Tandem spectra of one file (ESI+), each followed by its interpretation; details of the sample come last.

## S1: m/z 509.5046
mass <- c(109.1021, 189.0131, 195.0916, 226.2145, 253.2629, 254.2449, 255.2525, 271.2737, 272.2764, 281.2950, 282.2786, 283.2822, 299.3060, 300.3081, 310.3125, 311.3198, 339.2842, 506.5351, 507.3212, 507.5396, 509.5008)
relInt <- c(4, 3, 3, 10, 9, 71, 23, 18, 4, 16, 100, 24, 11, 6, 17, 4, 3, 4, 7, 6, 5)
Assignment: Unassigned. Retention 11.2 min.

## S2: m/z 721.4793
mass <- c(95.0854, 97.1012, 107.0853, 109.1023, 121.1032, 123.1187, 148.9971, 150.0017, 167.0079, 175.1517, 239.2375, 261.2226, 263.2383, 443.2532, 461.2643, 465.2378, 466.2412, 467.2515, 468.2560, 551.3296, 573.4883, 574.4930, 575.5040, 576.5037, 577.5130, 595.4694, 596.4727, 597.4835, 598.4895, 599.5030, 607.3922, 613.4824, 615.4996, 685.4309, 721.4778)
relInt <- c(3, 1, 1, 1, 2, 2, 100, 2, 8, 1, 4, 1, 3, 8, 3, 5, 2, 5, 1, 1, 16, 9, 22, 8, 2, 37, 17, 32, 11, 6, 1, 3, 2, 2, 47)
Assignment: Likely formula C39H71O8P ([M+Na]+, ion C39H71NaO8P+). Retention 11.8 min.
Structure candidates for C39H71O8P [M+Na]+, most likely first: CCC=CCC=CCC=CCCCCCCCC(=O)OC(COC(=O)CCCCCCCCCCCCCCC)COP(=O)(O)OCC (30%); CCC=CCC=CCC=CCCCCCCCC(=O)OCC(COP(=O)(O)OCC)OC(=O)CCCCCCCCCCCCCCC (in silico) (6%); CCCCC=CCCCCCCCC(=O)OCC(COP(=O)(O)OCC)OC(=O)CCCCCCCCCC=CCC=CCCCCC (5%); other (59%)
Peak formulas, by exact mass: 721.4778 precursor; 599.5030 C37H68NaO4+; 597.4835 C37H66NaO4+; 467.2515 C23H41NaO6P+; 465.2378 C23H39NaO6P+; 167.0079 C2H9NaO5P+; 148.9971 C2H7NaO4P+

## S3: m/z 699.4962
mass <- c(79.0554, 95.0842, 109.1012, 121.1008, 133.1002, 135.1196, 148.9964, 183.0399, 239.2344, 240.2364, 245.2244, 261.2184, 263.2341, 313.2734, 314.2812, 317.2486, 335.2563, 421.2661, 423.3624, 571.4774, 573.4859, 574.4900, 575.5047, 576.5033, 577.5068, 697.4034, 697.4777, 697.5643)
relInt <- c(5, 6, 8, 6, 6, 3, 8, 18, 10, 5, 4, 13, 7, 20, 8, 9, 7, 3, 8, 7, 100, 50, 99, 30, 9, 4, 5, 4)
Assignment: Likely formula C39H71O8P ([M+H]+, ion C39H72O8P+). This ion alone may not settle the call. Retention 11.8 min.
Peak formulas, by exact mass: 575.5047 C37H67O4+; 573.4859 C37H65O4+; 335.2563 C21H35O3+; 317.2486 C21H33O2+; 313.2734 C19H37O3+; 133.1002 C10H13+; 121.1008 C9H13+; 109.1012 C8H13+

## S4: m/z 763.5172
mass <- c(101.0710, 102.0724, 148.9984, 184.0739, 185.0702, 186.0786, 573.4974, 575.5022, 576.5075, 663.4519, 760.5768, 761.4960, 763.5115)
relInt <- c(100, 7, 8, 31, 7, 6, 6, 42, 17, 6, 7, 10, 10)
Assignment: Unassigned. Retention 11.9 min.

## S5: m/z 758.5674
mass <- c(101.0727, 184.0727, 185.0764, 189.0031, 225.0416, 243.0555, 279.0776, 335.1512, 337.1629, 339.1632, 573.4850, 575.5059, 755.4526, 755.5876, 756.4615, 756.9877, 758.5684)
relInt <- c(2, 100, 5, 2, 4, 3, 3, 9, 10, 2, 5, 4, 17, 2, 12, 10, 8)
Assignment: Level 3: PC 34:2 | C42H80NO8P | [M+H]+. Retention 12.0 min.
Peak formulas, by exact mass: 758.5684 precursor; 573.4850 C37H65O4+; 184.0727 C5H15NO4P+

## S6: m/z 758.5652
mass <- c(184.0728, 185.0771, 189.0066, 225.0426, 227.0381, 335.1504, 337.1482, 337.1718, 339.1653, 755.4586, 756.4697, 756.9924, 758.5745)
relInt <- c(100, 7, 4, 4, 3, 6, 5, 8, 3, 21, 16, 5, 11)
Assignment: Level 3: PC 34:2 | C42H80NO8P | [M+H]+. Retention 12.2 min.
Peak formulas, by exact mass: 758.5745 precursor; 184.0728 C5H15NO4P+

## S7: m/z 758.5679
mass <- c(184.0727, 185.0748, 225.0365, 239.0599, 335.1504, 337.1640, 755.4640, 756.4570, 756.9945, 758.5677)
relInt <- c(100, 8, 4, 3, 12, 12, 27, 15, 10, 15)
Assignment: [M+H]+ of PC 34:2, C42H80NO8P (rule-based lipid annotation). Retention 12.2 min.
Peak formulas, by exact mass: 758.5677 precursor; 184.0727 C5H15NO4P+

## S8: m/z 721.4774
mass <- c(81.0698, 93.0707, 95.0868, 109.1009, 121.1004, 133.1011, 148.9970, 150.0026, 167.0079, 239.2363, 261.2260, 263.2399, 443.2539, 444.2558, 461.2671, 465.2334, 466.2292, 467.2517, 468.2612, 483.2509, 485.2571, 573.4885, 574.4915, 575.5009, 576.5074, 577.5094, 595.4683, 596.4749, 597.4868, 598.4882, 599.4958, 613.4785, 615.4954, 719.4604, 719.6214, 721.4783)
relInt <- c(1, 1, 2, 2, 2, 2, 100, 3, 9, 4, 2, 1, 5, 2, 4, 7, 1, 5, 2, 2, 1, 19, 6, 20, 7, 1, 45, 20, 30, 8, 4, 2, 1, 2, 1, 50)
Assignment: Likely formula C39H71O8P ([M+Na]+, ion C39H71NaO8P+). Retention 12.3 min.
Structure candidates for C39H71O8P [M+Na]+, most likely first: CCC=CCC=CCC=CCCCCCCCC(=O)OC(COC(=O)CCCCCCCCCCCCCCC)COP(=O)(O)OCC (30%); CCC=CCC=CCC=CCCCCCCCC(=O)OCC(COP(=O)(O)OCC)OC(=O)CCCCCCCCCCCCCCC (in silico) (6%); CCCCC=CCCCCCCCC(=O)OCC(COP(=O)(O)OCC)OC(=O)CCCCCCCCCC=CCC=CCCCCC (5%); other (59%)
Peak formulas, by exact mass: 721.4783 precursor; 597.4868 C37H66NaO4+; 573.4885 C37H65O4+; 467.2517 C23H41NaO6P+; 239.2363 C16H31O+; 167.0079 C2H9NaO5P+; 148.9970 C2H7NaO4P+

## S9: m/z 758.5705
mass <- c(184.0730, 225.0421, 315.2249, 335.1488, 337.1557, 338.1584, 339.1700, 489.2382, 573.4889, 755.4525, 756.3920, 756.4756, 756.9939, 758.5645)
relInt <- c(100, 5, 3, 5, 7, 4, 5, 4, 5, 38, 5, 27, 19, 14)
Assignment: Lipid: PC 34:2 (C42H80NO8P, [M+H]+). Retention 12.8 min.
Peak formulas, by exact mass: 758.5645 precursor; 573.4889 C37H65O4+; 339.1700 C18H28O4P+; 337.1557 C18H26O4P+; 184.0730 C5H15NO4P+

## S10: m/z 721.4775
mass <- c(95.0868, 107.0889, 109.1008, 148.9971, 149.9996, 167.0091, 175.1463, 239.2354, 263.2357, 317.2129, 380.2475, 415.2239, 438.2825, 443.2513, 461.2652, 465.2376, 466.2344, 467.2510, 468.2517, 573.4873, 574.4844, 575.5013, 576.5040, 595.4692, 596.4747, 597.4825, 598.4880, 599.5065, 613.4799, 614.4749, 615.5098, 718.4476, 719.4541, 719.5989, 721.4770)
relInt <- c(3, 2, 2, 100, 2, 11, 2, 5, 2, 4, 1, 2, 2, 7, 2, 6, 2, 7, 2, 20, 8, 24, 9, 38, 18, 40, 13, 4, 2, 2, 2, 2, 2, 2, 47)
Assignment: Likely formula C39H71O8P ([M+Na]+, ion C39H71NaO8P+). Class: Glycerophospholipids. Retention 12.9 min.
Structure candidates for C39H71O8P [M+Na]+, most likely first: CCC=CCC=CCC=CCCCCCCCC(=O)OC(COC(=O)CCCCCCCCCCCCCCC)COP(=O)(O)OCC (30%); CCC=CCC=CCC=CCCCCCCCC(=O)OCC(COP(=O)(O)OCC)OC(=O)CCCCCCCCCCCCCCC (in silico) (6%); CCCCC=CCCCCCCCC(=O)OCC(COP(=O)(O)OCC)OC(=O)CCCCCCCCCC=CCC=CCCCCC (5%); other (59%)
Peak formulas, by exact mass: 721.4770 precursor; 597.4825 C37H66NaO4+; 467.2510 C23H41NaO6P+; 465.2376 C23H39NaO6P+; 443.2513 C21H41NaO6P+; 239.2354 C16H31O+; 148.9971 C2H7NaO4P+

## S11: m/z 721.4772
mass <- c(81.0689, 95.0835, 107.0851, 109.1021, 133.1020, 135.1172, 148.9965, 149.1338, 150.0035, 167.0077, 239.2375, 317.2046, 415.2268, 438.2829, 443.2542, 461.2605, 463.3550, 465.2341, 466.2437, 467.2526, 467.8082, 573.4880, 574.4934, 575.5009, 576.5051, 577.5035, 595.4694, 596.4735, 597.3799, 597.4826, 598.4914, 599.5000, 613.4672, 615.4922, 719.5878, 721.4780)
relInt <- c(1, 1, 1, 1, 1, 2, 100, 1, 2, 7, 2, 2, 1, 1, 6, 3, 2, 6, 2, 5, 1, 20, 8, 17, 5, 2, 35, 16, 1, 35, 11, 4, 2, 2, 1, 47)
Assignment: Likely formula C39H71O8P ([M+Na]+, ion C39H71NaO8P+). Retention 12.9 min.
Structure candidates for C39H71O8P [M+Na]+, most likely first: CCC=CCC=CCC=CCCCCCCCC(=O)OC(COC(=O)CCCCCCCCCCCCCCC)COP(=O)(O)OCC (30%); CCC=CCC=CCC=CCCCCCCCC(=O)OCC(COP(=O)(O)OCC)OC(=O)CCCCCCCCCCCCCCC (in silico) (6%); CCCCC=CCCCCCCCC(=O)OCC(COP(=O)(O)OCC)OC(=O)CCCCCCCCCC=CCC=CCCCCC (5%); other (59%)
Peak formulas, by exact mass: 721.4780 precursor; 598.4914 C37H67NaO4+•; 597.4826 C37H66NaO4+; 465.2341 C23H39NaO6P+; 167.0077 C2H9NaO5P+; 148.9965 C2H7NaO4P+

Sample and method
Instrument: maXis
Study design: Global FoodOmics survey of metabolites in many fruits and vegetables, extracted with ethanol. Each run is a different food item, with no experimental treatment groups, plus blanks and a standard mix.
Run type: blank
Method: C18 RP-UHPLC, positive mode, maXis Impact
Title: GFOP - Food - Plate12 fruit vegetable
Tags: Global FoodOmics, food, fruit, vegetable, GFOP, metabolome
